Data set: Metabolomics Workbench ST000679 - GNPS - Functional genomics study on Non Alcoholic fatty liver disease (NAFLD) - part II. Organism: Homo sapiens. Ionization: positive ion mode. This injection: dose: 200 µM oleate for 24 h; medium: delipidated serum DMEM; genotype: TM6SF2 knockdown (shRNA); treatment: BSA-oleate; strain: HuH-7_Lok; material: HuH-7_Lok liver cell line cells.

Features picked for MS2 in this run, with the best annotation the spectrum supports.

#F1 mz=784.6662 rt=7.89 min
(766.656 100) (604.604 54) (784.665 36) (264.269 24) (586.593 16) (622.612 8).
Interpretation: Assigned ions: 766.656 C46H88NO7+, 604.604 C40H78NO2+, 264.269 C18H34N+. Likely formula C46H89NO8 ([M+H]+, ion C46H90NO8+). Estimated probability 1.00.

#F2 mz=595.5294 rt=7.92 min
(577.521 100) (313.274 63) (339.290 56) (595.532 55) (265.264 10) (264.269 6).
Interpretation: Fragments: 577.521 C37H69O4+, 339.290 C21H39O3+, 313.274 C19H37O3+. Tentative composition C37H71O5+.

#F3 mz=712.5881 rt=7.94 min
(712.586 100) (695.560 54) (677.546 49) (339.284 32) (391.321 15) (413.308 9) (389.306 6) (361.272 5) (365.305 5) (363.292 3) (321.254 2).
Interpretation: Fragment formulas: 695.560 C45H75O5+, 677.546 C45H73O4+, 391.321 C25H43O3+. DG 42:7, C45H74O5, [M+NH4]+; diacylglycerol by its class-specific fragments.

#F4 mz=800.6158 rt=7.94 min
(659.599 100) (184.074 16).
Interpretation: Peaks explained: 659.599 C43H79O4+, 184.074 C5H15NO4P+. Ion formula C45H87NO8P+; adduct and structure open. Estimated probability 1.00.

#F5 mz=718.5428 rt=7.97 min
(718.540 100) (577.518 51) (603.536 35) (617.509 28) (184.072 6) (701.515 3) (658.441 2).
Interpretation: Fragments: 701.515 C39H74O8P+, 577.518 C37H69O4+. Ion formula C39H77NO8P+; adduct and structure open. Class: Glycerophospholipids. Estimated probability 0.99.

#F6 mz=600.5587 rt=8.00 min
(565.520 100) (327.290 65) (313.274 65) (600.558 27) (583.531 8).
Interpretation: Peaks explained: 565.520 C36H69O4+, 327.290 C20H39O3+. diacylglycerol; DG 16:0_17:0; C36H70O5; [M+NH4]+.

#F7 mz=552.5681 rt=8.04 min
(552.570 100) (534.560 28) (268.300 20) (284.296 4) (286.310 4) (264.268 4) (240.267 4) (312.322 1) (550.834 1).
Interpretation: Assigned ions: 534.560 C36H72NO+, 284.296 C18H38NO+, 268.300 C18H38N+. Likely formula C36H73NO2 ([M+H]+, ion C36H74NO2+). Estimated probability 0.98.
Ranked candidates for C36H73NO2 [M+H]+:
  N-[(2S,3R)-3-hydroxyoctadecan-2-yl]octadecanamide, CCCCCCCCCCCCCCCCCC(=O)NC(C)C(O)CCCCCCCCCCCCCCC 30%
  N-(12-hydroxyoctadecyl)octadecanamide, CCCCCCCCCCCCCCCCCC(=O)NCCCCCCCCCCCC(O)CCCCCC 4%
  none of these 66%

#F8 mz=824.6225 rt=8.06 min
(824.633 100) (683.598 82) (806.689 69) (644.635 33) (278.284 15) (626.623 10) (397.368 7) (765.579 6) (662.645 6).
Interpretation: Lipid: PE 42:4 (C47H86NO8P, [M+H]+). Sum composition; the individual chains are not resolved.

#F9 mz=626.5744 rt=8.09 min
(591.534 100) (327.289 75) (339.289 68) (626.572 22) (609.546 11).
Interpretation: Main product ions: 609.546 C38H73O5+, 591.534 C38H71O4+, 339.289 C21H39O3+, 327.289 C20H39O3+. Level 3: DG 17:0_18:1 | C38H72O5 | [M+NH4]+.

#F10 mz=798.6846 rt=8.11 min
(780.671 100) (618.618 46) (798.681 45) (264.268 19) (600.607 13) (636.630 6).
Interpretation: Assigned ions: 780.671 C47H90NO7+, 636.630 C41H82NO3+, 618.618 C41H80NO2+, 600.607 C41H78NO+, 264.268 C18H34N+. Likely formula C47H91NO8 ([M+H]+, ion C47H92NO8+). Estimated probability 1.00.

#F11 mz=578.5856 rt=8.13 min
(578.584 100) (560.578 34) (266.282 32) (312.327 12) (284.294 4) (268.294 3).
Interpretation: Fragments: 560.578 C38H74NO+, 312.327 C20H42NO+, 284.294 C18H38NO+, 266.282 C18H36N+. Ion formula C38H76NO2+; adduct and structure open. Estimated probability 1.00.

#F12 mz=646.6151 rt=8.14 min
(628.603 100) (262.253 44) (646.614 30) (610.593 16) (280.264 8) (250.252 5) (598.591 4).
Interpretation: Main product ions: 628.603 C42H78NO2+, 610.593 C42H76NO+, 262.253 C18H32N+. Likely formula C42H79NO3 ([M+H]+, ion C42H80NO3+). Class: Sphingolipids. Estimated probability 0.99.
